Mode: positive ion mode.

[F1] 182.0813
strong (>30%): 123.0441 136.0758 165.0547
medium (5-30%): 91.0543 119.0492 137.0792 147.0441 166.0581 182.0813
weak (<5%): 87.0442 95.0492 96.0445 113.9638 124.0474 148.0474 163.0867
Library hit: Tyrosine; C9H11NO3; [M+H]+; NC(Cc1ccc(O)cc1)C(=O)O. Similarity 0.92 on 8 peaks. RT 0.4 min.

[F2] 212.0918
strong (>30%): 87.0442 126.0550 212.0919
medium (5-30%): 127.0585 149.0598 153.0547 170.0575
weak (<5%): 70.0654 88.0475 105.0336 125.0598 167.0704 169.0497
Main product ions: 153.0547 C8H9O3+, 149.0598 C9H9O2+, 126.0550 C6H8NO2+, 87.0442 C4H7O2+. Ion formula C10H14NO4+; adduct and structure open. Class: Pyridines and derivatives. (p = 0.99). RT 0.5 min.
Possible structures for C10H13NO4 [M+H]+ (probability): 4-(3-hydroxy-2-methyl-4-oxo-1-pyridinyl)butanoic acid, Cc1c(O)c(=O)ccn1CCCC(=O)O 0.27 | none of these 0.73

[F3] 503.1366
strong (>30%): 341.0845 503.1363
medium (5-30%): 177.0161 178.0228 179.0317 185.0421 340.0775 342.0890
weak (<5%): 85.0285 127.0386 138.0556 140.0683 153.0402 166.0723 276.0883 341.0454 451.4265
Assigned ions: 341.0845 C13H18NaO9+, 185.0421 C6H10NaO5+, 179.0317 C7H8NaO4+, 177.0161 C7H6NaO4+, 85.0285 C4H5O2+. Likely formula C19H28O14 ([M+Na]+, ion C19H28NaO14+). (p = 0.98). RT 0.5 min.
Possible structures for C19H28O14 [M+Na]+ (probability): COc1cc(O)cc(OC2OC(CO)C(O)C(O)C2O)c1OC1OC(CO)C(O)C(O)C1O (in silico) 0.11 | COc1c(OC2OC(CO)C(O)C(O)C2O)ccc(OC2OC(CO)C(O)C(O)C2O)c1O (in silico) 0.04 | COc1cc(OC2OC(CO)C(O)C(O)C2O)cc(O)c1OC1OC(CO)C(O)C(O)C1O (in silico) 0.04 | none of these 0.81

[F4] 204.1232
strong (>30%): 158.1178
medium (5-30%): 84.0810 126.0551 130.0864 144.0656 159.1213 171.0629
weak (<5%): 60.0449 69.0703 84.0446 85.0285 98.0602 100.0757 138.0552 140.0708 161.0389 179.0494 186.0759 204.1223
Peaks explained: 158.1178 C8H16NO2+, 144.0656 C6H10NO3+, 130.0864 C6H12NO2+, 126.0551 C6H8NO2+, 98.0602 C5H8NO+, 84.0810 C5H10N+. Ion formula C9H18NO4+; adduct and structure open. Class: Carboxylic acids and derivatives. (p = 1.00). RT 0.5 min.

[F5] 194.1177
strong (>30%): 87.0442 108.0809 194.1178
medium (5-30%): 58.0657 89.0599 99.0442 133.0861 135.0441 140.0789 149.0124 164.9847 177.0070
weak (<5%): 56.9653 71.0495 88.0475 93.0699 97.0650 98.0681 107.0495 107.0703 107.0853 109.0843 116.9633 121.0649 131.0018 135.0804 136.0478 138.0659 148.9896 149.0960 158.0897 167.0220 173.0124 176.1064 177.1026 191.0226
Peaks explained: 135.0441 C8H7O2+, 108.0809 C7H10N+, 87.0442 C4H7O2+. Ion formula C11H16NO2+; adduct and structure open. (p = 0.99). RT 0.5 min.

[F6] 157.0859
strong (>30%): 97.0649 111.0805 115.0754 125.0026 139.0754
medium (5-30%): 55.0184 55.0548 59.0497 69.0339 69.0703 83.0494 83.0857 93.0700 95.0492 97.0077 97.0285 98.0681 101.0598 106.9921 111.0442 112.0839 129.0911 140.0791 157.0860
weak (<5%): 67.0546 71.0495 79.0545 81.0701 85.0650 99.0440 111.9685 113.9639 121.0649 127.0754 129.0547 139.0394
Fragment formulas: 139.0754 C8H11O2+, 115.0754 C6H11O2+, 111.0805 C7H11O+, 111.0442 C6H7O2+, 97.0649 C6H9O+, 69.0703 C5H9+. Ion formula C8H13O3+; adduct and structure open. (p = 1.00). RT 0.6 min.

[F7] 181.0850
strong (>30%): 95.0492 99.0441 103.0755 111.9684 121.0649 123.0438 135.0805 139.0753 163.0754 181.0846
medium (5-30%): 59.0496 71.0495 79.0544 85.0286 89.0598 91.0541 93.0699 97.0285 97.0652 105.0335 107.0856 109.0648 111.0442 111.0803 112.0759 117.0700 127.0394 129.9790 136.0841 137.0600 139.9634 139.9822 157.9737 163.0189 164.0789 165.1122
Main product ions: 163.0754 C10H11O2+, 135.0805 C9H11O+. Ion formula C10H13O3+; adduct and structure open. (p = 0.92). RT 0.8 min.

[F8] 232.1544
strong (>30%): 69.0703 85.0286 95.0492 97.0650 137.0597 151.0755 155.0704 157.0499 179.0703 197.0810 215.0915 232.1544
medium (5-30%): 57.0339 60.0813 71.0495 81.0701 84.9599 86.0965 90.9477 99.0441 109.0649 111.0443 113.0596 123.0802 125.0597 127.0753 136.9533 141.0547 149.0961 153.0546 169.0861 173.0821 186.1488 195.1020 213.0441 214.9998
Fragment formulas: 97.0650 C6H9O+, 85.0286 C4H5O2+. Lipid: CAR 4:0 (C11H21NO4, [M+H]+). RT 0.9 min.

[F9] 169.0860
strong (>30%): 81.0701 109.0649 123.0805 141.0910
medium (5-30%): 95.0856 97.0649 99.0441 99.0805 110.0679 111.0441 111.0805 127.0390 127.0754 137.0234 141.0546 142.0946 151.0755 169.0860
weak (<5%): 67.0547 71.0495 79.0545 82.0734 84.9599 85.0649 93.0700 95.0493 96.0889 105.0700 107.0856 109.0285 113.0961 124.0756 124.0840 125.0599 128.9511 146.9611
Assigned ions: 141.0910 C8H13O2+, 123.0805 C8H11O+, 109.0649 C7H9O+, 81.0701 C6H9+. Ion formula C9H13O3+; adduct and structure open. (p = 1.00). RT 0.9 min.

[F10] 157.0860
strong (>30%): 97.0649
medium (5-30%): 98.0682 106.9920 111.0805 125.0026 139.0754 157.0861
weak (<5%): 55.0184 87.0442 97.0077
Fragment formulas: 139.0754 C8H11O2+, 111.0805 C7H11O+, 97.0649 C6H9O+, 55.0184 C3H3O+. Ion formula C8H13O3+; adduct and structure open. (p = 1.00). RT 0.9 min.

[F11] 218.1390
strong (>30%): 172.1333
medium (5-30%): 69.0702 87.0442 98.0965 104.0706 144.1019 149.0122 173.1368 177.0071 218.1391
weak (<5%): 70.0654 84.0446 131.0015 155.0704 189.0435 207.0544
Peaks explained: 172.1333 C9H18NO2+, 104.0706 C4H10NO2+. Ion formula C10H20NO4+; adduct and structure open. Class: Carboxylic acids and derivatives. (p = 1.00). RT 0.9 min.

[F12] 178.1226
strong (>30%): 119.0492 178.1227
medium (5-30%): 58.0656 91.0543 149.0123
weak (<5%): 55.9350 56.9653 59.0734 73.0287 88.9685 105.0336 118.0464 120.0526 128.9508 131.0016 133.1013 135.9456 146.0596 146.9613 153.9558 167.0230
Main product ions: 119.0492 C8H7O+, 58.0656 C3H8N+. Ion formula C11H16NO+; adduct and structure open. May be an in-source fragment. (p = 1.00). RT 1.0 min.

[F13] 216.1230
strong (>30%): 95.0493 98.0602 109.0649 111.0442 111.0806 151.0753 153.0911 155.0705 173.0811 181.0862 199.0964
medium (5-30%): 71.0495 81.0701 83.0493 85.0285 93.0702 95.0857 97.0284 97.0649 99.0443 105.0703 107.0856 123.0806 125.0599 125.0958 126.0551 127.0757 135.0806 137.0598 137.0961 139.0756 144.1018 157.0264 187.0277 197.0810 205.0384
Ion formula probably C10H18NO4+. (p = 0.81). RT 1.1 min.

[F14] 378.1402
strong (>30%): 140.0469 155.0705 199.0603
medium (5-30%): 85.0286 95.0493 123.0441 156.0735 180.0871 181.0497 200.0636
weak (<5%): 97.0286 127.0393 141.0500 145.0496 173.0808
Fragments: 199.0603 C9H11O5+, 155.0705 C8H11O3+, 123.0441 C7H7O2+. [M+NH4]+ of C15H20O10: Glucosyringic acid, COc1cc(C(=O)O)cc(OC)c1OC1OC(CO)C(O)C(O)C1O, or an isomer much like it. (p = 0.94). RT 1.2 min.
Possible structures for C15H20O10 [M+NH4]+ (probability): Glucosyringic acid, COc1cc(C(=O)O)cc(OC)c1OC1OC(CO)C(O)C(O)C1O 0.40 | Benzoic acid + 1O, 2MeO, O-Hex, COc1cc(C(=O)OC2OC(CO)C(O)C(O)C2O)cc(OC)c1O 0.12 | none of these 0.48

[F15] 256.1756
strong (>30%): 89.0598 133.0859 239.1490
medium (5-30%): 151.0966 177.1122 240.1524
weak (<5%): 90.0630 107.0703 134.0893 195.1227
Main product ions: 239.1490 C10H23O6+, 177.1122 C8H17O4+, 151.0966 C6H15O4+, 133.0859 C6H13O3+, 89.0598 C4H9O2+. pentaethylene glycol, OCCOCCOCCOCCOCCO; C10H22O6, [M+NH4]+. No standard was run. (p = 0.91). RT 1.2 min.
Possible structures for C10H22O6 [M+NH4]+ (probability): pentaethylene glycol, OCCOCCOCCOCCOCCO 0.91 | none of these 0.09

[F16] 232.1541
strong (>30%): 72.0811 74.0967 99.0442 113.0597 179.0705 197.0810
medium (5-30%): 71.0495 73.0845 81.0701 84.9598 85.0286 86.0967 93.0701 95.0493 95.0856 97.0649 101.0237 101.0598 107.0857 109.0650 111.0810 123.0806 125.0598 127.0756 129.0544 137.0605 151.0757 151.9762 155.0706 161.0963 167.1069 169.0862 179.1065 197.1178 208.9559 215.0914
Fragments: 113.0597 C6H9O2+, 99.0442 C5H7O2+. Ion formula C11H22NO4+; adduct and structure open. (p = 0.97). RT 1.3 min.

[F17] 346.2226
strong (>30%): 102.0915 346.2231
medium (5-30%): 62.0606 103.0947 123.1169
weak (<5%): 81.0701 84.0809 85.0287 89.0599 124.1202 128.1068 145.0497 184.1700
Peaks explained: 123.1169 C9H15+, 102.0915 C5H12NO+, 62.0606 C2H8NO+. Likely formula C17H31NO6 ([M+H]+, ion C17H32NO6+). (p = 0.99). RT 1.4 min.
Possible structures for C17H31NO6 [M+H]+ (probability): CC1(C)CC(OC(=O)CCC(=O)OCCO)CC(C)(C)N1CCO (in silico) 0.16 | CC1(C)CC(OCCOC(=O)CCC(=O)O)CC(C)(C)N1CCO (in silico) 0.05 | none of these 0.79

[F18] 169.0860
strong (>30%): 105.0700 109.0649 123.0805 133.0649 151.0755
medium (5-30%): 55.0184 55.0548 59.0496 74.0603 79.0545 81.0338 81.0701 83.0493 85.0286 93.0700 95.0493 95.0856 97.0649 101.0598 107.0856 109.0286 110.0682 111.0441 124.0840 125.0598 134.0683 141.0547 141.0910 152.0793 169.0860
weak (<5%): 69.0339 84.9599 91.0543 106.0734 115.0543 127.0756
Likely formula C9H12O3 ([M+H]+, ion C9H13O3+). (p = 0.94). RT 1.4 min.

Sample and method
Organism or sample type: Homo sapiens
Acquired on: Q Exactive
This injection: material: feces; time: day 2; method: C18 reverse phase, positive ESI, Q Exactive; extract: ethanol-water (9:1)
